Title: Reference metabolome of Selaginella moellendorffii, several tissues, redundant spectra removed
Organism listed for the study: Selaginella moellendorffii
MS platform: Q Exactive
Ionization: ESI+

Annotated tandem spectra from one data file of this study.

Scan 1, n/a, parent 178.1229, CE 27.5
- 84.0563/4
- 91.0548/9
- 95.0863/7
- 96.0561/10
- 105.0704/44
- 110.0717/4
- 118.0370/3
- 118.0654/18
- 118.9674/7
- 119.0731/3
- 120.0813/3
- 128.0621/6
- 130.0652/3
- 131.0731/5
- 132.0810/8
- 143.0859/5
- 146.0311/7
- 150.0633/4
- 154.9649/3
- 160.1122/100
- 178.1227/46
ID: C11H16NO+; most likely C11H15NO as [M+H]+. No structure assigned.
Peak formulas, by exact mass: 91.0548: C7H7+ loss of C4H9NO | 95.0863: C7H11+ loss of C4H5NO | 105.0704: C8H9+ loss of C3H7NO | 118.0654: C8H8N+ loss of C3H8O | 132.0810: C9H10N+ loss of C2H6O | 143.0859: C11H11+ loss of H2O + NH3 | 160.1122: C11H14N+ loss of H2O | 178.1227: C11H16NO+ (precursor)

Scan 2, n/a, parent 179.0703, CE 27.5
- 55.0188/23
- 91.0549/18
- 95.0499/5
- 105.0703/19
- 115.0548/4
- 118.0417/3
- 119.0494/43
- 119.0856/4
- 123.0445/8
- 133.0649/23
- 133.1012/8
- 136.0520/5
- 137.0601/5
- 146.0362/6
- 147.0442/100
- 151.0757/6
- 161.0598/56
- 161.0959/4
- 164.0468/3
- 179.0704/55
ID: C10H10O3, seen as [M+H]+. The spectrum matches Coniferyl aldehyde, COc1cc(C=CC=O)ccc1O (MSI level 2). Belongs to Benzenoids / Phenols.
Peak formulas, by exact mass: 55.0188: C3H3O+ loss of C7H8O2 | 91.0549: C7H7+ benzyl/tropylium | 95.0499: C6H7O+ loss of C4H4O2 | 105.0703: C8H9+ loss of C2H2O3 | 115.0548: C9H7+ loss of CH2O2 + H2O | 119.0494: C8H7O+ loss of C2H4O2 | 123.0445: C7H7O2+ from *c1ccc(O)c(OC)c1 | 133.0649: C9H9O+ loss of CH2O2 | 137.0601: C8H9O2+ loss of C2H2O | 147.0442: C9H7O2+ coumaroyl acylium | 151.0757: C9H11O2+ loss of CO | 161.0598: C10H9O2+ loss of H2O | 179.0704: C10H11O3+ (precursor)

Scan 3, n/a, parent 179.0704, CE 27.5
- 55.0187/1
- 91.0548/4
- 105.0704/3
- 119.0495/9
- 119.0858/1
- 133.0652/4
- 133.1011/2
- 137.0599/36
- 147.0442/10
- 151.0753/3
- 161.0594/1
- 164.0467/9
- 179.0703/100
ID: The ion is C10H11O3+.
Chance of each structure for C10H12O4 [M+H-H2O]+: 0.28 4Hydroxy3MEthoxyPhenylPropionic acid, COc1cc(CCC(=O)O)ccc1O | 0.08 COc1ccc(CCC(=O)O)cc1O | 0.64 not listed
Peak formulas, by exact mass: 91.0548: C7H7+ loss of C3H4O3 | 105.0704: C8H9+ loss of C2H2O3 | 119.0495: C8H7O+ loss of C2H4O2 | 133.0652: C9H9O+ loss of CH2O2 | 137.0599: C8H9O2+ loss of C2H2O | 147.0442: C9H7O2+ loss of CH4O | 151.0753: C9H11O2+ loss of CO | 164.0467: C9H8O3+• | 179.0703: C10H11O3+ (precursor)

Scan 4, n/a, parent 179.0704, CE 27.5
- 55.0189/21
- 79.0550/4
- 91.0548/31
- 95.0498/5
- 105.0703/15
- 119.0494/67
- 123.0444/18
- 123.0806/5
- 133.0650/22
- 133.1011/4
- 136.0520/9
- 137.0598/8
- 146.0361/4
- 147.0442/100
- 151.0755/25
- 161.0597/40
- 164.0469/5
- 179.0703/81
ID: Coniferyl aldehyde, C10H10O3, [M+H]+, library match (level 2). SMILES C(=CC=O)c1ccc(O)c(OC)c1. (Benzenoids > Phenols).
Peak formulas, by exact mass: 79.0550: C6H7+ loss of C4H4O3 | 91.0548: C7H7+ benzyl/tropylium | 95.0498: C6H7O+ loss of C4H4O2 | 105.0703: C8H9+ loss of C2H2O3 | 119.0494: C8H7O+ loss of C2H4O2 | 123.0444: C7H7O2+ from *c1ccc(O)c(OC)c1 | 133.0650: C9H9O+ loss of CH2O2 | 137.0598: C8H9O2+ loss of C2H2O | 147.0442: C9H7O2+ coumaroyl acylium | 161.0597: C10H9O2+ loss of H2O | 179.0703: C10H11O3+ (precursor)

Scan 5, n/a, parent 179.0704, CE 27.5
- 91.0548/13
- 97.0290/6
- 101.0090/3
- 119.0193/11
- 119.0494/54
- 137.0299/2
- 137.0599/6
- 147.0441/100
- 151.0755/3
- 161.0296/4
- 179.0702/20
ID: The ion is C10H11O3+.
Chance of each structure for C10H10O3 [M+H]+: 0.30 Methyl 4-hydroxycinnamate, COC(=O)C=Cc1ccc(O)cc1 | 0.12 Coniferyl aldehyde, COc1cc(C=CC=O)ccc1O | 0.58 not listed
Peak formulas, by exact mass: 91.0548: C7H7+ loss of C3H4O3 | 97.0290: C5H5O2+ loss of C5H6O | 119.0494: C8H7O+ loss of C2H4O2 | 137.0599: C8H9O2+ loss of C2H2O | 147.0441: C9H7O2+ loss of CH4O | 179.0702: C10H11O3+ (precursor)

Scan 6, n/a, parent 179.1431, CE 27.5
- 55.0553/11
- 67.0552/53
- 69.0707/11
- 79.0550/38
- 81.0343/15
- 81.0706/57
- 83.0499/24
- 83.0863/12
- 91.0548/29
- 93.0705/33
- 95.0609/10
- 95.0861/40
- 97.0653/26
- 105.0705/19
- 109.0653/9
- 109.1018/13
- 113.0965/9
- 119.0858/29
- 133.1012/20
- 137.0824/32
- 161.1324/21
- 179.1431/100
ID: The ion is C12H19O+.
Peak formulas, by exact mass: 55.0553: C4H7+ loss of C8H12O | 67.0552: C5H7+ loss of C7H12O | 69.0707: C5H9+ loss of C7H10O | 79.0550: C6H7+ loss of C6H12O | 81.0343: C5H5O+ loss of C7H14 | 81.0706: C6H9+ loss of C6H10O | 83.0499: C5H7O+ loss of C7H12 | 83.0863: C6H11+ loss of C6H8O | 91.0548: C7H7+ loss of C5H12O | 93.0705: C7H9+ loss of C5H10O | 95.0861: C7H11+ loss of C5H8O | 97.0653: C6H9O+ loss of C6H10 | 105.0705: C8H9+ loss of C4H10O | 109.0653: C7H9O+ loss of C5H10 | 109.1018: C8H13+ loss of C4H6O | 113.0965: C7H13O+ loss of C5H6 | 119.0858: C9H11+ loss of C3H8O | 133.1012: C10H13+ loss of C2H6O | 161.1324: C12H17+ loss of H2O | 179.1431: C12H19O+ (precursor)

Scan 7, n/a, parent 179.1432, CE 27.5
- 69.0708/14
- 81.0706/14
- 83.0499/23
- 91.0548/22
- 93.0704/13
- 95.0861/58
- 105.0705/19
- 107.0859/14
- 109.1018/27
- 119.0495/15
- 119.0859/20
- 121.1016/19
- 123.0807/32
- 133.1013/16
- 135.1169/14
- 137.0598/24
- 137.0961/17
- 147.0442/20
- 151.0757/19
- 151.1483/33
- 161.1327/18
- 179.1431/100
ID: The ion is C12H19O+.
Peak formulas, by exact mass: 69.0708: C5H9+ loss of C7H10O | 81.0706: C6H9+ loss of C6H10O | 83.0499: C5H7O+ loss of C7H12 | 91.0548: C7H7+ loss of C5H12O | 93.0704: C7H9+ loss of C5H10O | 95.0861: C7H11+ loss of C5H8O | 105.0705: C8H9+ loss of C4H10O | 107.0859: C8H11+ loss of C4H8O | 109.1018: C8H13+ loss of C4H6O | 119.0859: C9H11+ loss of C3H8O | 121.1016: C9H13+ loss of C3H6O | 123.0807: C8H11O+ loss of C4H8 | 133.1013: C10H13+ loss of C2H6O | 135.1169: C10H15+ loss of C2H4O | 137.0961: C9H13O+ loss of C3H6 | 151.1483: C11H19+ loss of CO | 161.1327: C12H17+ loss of H2O | 179.1431: C12H19O+ (precursor)

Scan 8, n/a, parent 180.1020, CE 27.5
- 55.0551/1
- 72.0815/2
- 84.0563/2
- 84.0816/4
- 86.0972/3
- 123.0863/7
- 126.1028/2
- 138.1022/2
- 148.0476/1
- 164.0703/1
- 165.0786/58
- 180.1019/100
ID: The ion is C10H14NO2+.
Chance of each structure for C10H13NO2 [M+H]+: 0.07 methyl 4-(dimethylamino)benzoate, COC(=O)c1ccc(N(C)C)cc1 | 0.04 2-[4-(dimethylamino)phenyl]acetic acid, CN(C)c1ccc(CC(=O)O)cc1 | 0.89 not listed
Peak formulas, by exact mass: 84.0816: C5H10N+ loss of C5H4O2 | 165.0786: C9H11NO2+• | 180.1019: C10H14NO2+ (precursor)

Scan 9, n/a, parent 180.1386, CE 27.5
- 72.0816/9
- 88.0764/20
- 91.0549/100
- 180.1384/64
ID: The ion is C11H18NO+. Likely class: Benzene and substituted derivatives.
Peak formulas, by exact mass: 72.0816: C4H10N+ loss of C7H8O | 88.0764: C4H10NO+ loss of C7H8 | 91.0549: C7H7+ loss of C4H11NO | 180.1384: C11H18NO+ (precursor)

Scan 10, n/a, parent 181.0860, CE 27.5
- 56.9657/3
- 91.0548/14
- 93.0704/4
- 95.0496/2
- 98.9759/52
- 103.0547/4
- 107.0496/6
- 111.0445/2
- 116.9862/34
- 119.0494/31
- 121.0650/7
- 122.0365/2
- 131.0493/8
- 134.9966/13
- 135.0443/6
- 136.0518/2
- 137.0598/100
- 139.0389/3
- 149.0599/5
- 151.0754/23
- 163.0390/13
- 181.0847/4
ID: The ion is C10H13O3+. Likely class: Phenols.
Chance of each structure for C10H12O3 [M+H]+: 0.44 COc1cc(CCC=O)ccc1O | 0.56 not listed
Peak formulas, by exact mass: 91.0548: C7H7+ loss of C3H6O3 | 103.0547: C8H7+ loss of C2H6O3 | 107.0496: C7H7O+ loss of C3H6O2 | 119.0494: C8H7O+ loss of C2H6O2 | 121.0650: C8H9O+ loss of C2H4O2 | 131.0493: C9H7O+ loss of CH6O2 | 135.0443: C8H7O2+ loss of C2H6O | 137.0598: C8H9O2+ loss of C2H4O | 149.0599: C9H9O2+ loss of CH4O | 151.0754: C9H11O2+ loss of CH2O | 181.0847: C10H13O3+ (precursor)

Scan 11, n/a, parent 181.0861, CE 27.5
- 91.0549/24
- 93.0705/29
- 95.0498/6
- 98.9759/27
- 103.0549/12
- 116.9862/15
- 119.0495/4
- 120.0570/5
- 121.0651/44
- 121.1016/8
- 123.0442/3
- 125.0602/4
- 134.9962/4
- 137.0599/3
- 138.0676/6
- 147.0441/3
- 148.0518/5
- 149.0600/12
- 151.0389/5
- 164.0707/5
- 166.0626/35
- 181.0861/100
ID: The ion is C10H13O3+.
Peak formulas, by exact mass: 91.0549: C7H7+ loss of C3H6O3 | 93.0705: C7H9+ loss of C3H4O3 | 95.0498: C6H7O+ loss of C4H6O2 | 103.0549: C8H7+ loss of C2H6O3 | 119.0495: C8H7O+ loss of C2H6O2 | 120.0570: C8H8O+• | 121.0651: C8H9O+ loss of C2H4O2 | 123.0442: C7H7O2+ loss of C3H6O | 125.0602: C7H9O2+ loss of C3H4O | 137.0599: C8H9O2+ loss of C2H4O | 138.0676: C8H10O2+• | 147.0441: C9H7O2+ loss of CH6O | 148.0518: C9H8O2+• | 149.0600: C9H9O2+ loss of CH4O | 151.0389: C8H7O3+ loss of C2H6 | 166.0626: C9H10O3+• | 181.0861: C10H13O3+ (precursor)

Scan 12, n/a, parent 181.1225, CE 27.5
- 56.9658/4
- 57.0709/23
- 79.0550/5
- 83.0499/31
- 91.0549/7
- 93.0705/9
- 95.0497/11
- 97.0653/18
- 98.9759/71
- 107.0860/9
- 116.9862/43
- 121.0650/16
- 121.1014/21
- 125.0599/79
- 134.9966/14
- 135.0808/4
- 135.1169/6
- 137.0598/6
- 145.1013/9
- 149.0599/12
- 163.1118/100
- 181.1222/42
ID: C11H17O2+; most likely C11H16O2 as [M+H]+. No structure assigned.
Peak formulas, by exact mass: 57.0709: C4H9+ loss of C7H8O2 | 79.0550: C6H7+ loss of C5H10O2 | 83.0499: C5H7O+ loss of C6H10O | 91.0549: C7H7+ loss of C4H10O2 | 93.0705: C7H9+ loss of C4H8O2 | 95.0497: C6H7O+ loss of C5H10O | 97.0653: C6H9O+ loss of C5H8O | 107.0860: C8H11+ loss of C3H6O2 | 121.0650: C8H9O+ loss of C3H8O | 121.1014: C9H13+ loss of C2H4O2 | 125.0599: C7H9O2+ loss of C4H8 | 135.0808: C9H11O+ loss of C2H6O | 135.1169: C10H15+ loss of CH2O2 | 137.0598: C8H9O2+ loss of C3H8 | 145.1013: C11H13+ loss of 2 H2O | 163.1118: C11H15O+ loss of H2O | 181.1222: C11H17O2+ (precursor)

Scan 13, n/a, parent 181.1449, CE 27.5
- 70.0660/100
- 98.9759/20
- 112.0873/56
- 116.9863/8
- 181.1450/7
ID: The ion is C9H17N4+.
Peak formulas, by exact mass: 70.0660: C4H8N+ loss of C5H9N3 | 112.0873: C5H10N3+ loss of C4H7N | 181.1450: C9H17N4+ (precursor)

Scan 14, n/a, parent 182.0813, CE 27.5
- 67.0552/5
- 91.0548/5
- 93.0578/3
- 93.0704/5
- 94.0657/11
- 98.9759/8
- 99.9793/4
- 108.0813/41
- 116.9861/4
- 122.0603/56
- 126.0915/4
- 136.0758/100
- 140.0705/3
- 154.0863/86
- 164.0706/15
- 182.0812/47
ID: The ion is C9H12NO3+.
Peak formulas, by exact mass: 67.0552: C5H7+ loss of C4H5NO3 | 91.0548: C7H7+ loss of C2H5NO3 | 93.0704: C7H9+ loss of C2H3NO3 | 94.0657: C6H8N+ loss of C3H4O3 | 108.0813: C7H10N+ loss of C2H2O3 | 122.0603: C7H8NO+ loss of C2H4O2 | 126.0915: C7H12NO+ loss of C2O2 | 136.0758: C8H10NO+ loss of CH2O2 | 154.0863: C8H12NO2+ loss of CO | 164.0706: C9H10NO2+ loss of H2O | 182.0812: C9H12NO3+ (precursor)

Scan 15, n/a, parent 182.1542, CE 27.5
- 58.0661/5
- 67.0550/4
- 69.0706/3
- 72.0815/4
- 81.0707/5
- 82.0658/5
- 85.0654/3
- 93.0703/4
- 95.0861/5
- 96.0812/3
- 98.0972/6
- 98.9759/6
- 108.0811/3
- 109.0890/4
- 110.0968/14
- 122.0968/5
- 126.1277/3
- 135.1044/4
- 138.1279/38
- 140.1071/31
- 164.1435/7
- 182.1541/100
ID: The ion is C11H20NO+.
Peak formulas, by exact mass: 58.0661: C3H8N+ loss of C8H12O | 67.0550: C5H7+ loss of C6H13NO | 69.0706: C5H9+ loss of C6H11NO | 72.0815: C4H10N+ loss of C7H10O | 81.0707: C6H9+ loss of C5H11NO | 82.0658: C5H8N+ loss of C6H12O | 85.0654: C5H9O+ loss of C6H11N | 93.0703: C7H9+ loss of C4H11NO | 95.0861: C7H11+ loss of C4H9NO | 96.0812: C6H10N+ loss of C5H10O | 98.0972: C6H12N+ loss of C5H8O | 108.0811: C7H10N+ loss of C4H10O | 110.0968: C7H12N+ loss of C4H8O | 122.0968: C8H12N+ loss of C3H8O | 126.1277: C8H16N+ loss of C3H4O | 135.1044: C9H13N+• | 138.1279: C9H16N+ loss of C2H4O | 140.1071: C8H14NO+ loss of C3H6 | 164.1435: C11H18N+ loss of H2O | 182.1541: C11H20NO+ (precursor)

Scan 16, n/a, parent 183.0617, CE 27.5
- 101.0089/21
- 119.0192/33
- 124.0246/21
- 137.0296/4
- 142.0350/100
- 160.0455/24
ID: No confident match or formula.

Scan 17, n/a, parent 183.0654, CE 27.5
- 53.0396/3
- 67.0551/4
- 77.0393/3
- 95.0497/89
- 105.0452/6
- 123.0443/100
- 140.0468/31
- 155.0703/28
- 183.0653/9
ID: Level 2: Syringaldehyde | C9H10O4 | [M+H]+ | COc1cc(C=O)cc(OC)c1O. Class: Benzenoids / Phenols.
Peak formulas, by exact mass: 53.0396: C4H5+ loss of C5H6O4 | 67.0551: C5H7+ loss of C4H4O4 | 77.0393: C6H5+ phenyl | 95.0497: C6H7O+ loss of C3H4O3 | 123.0443: C7H7O2+ loss of C2H4O2 | 140.0468: C7H8O3+• | 155.0703: C8H11O3+ loss of CO | 183.0653: C9H11O4+ (precursor)

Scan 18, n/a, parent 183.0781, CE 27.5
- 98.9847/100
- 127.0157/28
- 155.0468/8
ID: Best structure, with high confidence: Triethyl phosphate, CCOP(=O)(OCC)OCC (C6H15O4P, [M+H]+). Likely class: Organic phosphoric acids and derivatives.
Chance of each structure for C6H15O4P [M+H]+: 0.98 Triethyl phosphate, CCOP(=O)(OCC)OCC | 0.02 not listed
Peak formulas, by exact mass: 98.9847: H4O4P+ loss of C6H12 | 127.0157: C2H8O4P+ loss of C4H8 | 155.0468: C4H12O4P+ loss of C2H4

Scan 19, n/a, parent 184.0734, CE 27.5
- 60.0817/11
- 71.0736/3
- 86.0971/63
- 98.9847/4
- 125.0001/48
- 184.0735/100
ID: Putatively Phosphocholine (C5H15NO4P, [M]+): C[N+](C)(C)CCOP(=O)(O)O. Belongs to Organic nitrogen compounds / Organonitrogen compounds.
Peak formulas, by exact mass: 60.0817: C3H10N+ protonated trimethylamine | 86.0971: C5H12N+ loss of H3PO4 | 98.9847: H4O4P+ loss of C5H11N | 125.0001: C2H6O4P+ loss of C3H9N | 184.0735: C5H15NO4P+ (precursor)

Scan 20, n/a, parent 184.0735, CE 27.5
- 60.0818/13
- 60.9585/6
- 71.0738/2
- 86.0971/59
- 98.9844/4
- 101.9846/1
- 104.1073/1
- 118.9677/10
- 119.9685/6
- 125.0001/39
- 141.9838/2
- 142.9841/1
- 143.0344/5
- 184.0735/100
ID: Phosphocholine, C5H15NO4P, [M]+, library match (level 2). SMILES C[N+](C)(C)CCOP(=O)(O)O. Belongs to Organonitrogen compounds.
Peak formulas, by exact mass: 60.0818: C3H10N+ protonated trimethylamine | 86.0971: C5H12N+ loss of H3PO4 | 98.9844: H4O4P+ loss of C5H11N | 104.1073: C5H14NO+ choline | 125.0001: C2H6O4P+ loss of C3H9N | 184.0735: C5H15NO4P+ (precursor)
